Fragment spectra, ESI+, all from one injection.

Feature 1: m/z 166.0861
**Very strong** 120.0813 [C8H10N+ phenylalanine immonium]
**Strong** 166.0855 [precursor]
**Medium** 121.0866
**Weak** 105.0193 120.9786 149.0412 149.0620
Interpretation: Phenylalanine, NC(Cc1ccccc1)C(=O)O; C9H11NO2, [M+H]+. No standard was run. Class: Carboxylic acids and derivatives. Observed at 51 s.
Candidates for C9H11NO2 [M+H]+, with the chance of each: 92% Phenylalanine, NC(Cc1ccccc1)C(=O)O; 8% not listed

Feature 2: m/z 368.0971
**Very strong** 206.0432 [C10H8NO4+ (loss of C6H10O5)]
**Medium** 178.0487 [C9H8NO3+ (loss of C7H10O6)] 368.0960 [precursor]
**Weak** 85.0258 97.0273 [C5H5O2+] 127.0404 128.0422 132.0414 132.0650 [C5H10NO3+] 145.0462 145.0640 [C10H9O+] 151.1046 159.0284 160.0394 [C9H6NO2+] 163.0339 174.0188 186.9541 187.1353 188.0301 189.1477 204.9985 [C6H5O8+ (loss of C10H13NO)] 205.2518 207.0439 208.0270 208.1910 229.9763 239.0488 246.0018 249.0130 324.0158 349.1620 350.0972 350.9849
Interpretation: C16H18NO9+; most likely C16H17NO9 as [M+H]+. No structure assigned. Observed at 73 s.
Candidates for C16H17NO9 [M+H]+, with the chance of each: 15% Xanthurenate-8-O-glucoside, O=C(O)c1cc(O)c2cccc(OC3OC(CO)C(O)C(O)C3O)c2n1; 85% not listed

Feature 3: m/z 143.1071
**Very strong** 125.0964 [C8H13O+ (loss of H2O)] 143.1055 [precursor]
**Strong** 107.0853 [C8H11+ (loss of 2 H2O)] 113.0966 [C7H13O+ (loss of CH2O)]
**Medium** 81.0690 [C6H9+ (loss of C2H6O2)] 95.0817
**Weak** 85.0639 [C5H9O+ (loss of C3H6O)] 88.9658 91.0514 97.0995 108.0903 117.0280 128.9243 133.0399
Interpretation: C8H15O2+; most likely C8H14O2 as [M+H]+. No structure assigned. Observed at 105 s.
Candidates for C8H14O2 [M+H]+, with the chance of each: 13% CCCC1CCCC(=O)O1; 6% (4-methyl-7-oxabicyclo[2.2.1]heptan-1-yl)methanol, CC12CCC(CO)(CC1)O2; 4% 2-oxabicyclo[3.3.1]nonan-5-ol, OC12CCCC(C1)OCC2; 77% not listed

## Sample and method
Organism: Citrus sinensis
Instrument: maXis 4G
Study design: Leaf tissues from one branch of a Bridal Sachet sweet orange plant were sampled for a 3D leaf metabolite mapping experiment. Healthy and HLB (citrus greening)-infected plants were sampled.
Material: leaf
Extract: ethanol (100%)
Data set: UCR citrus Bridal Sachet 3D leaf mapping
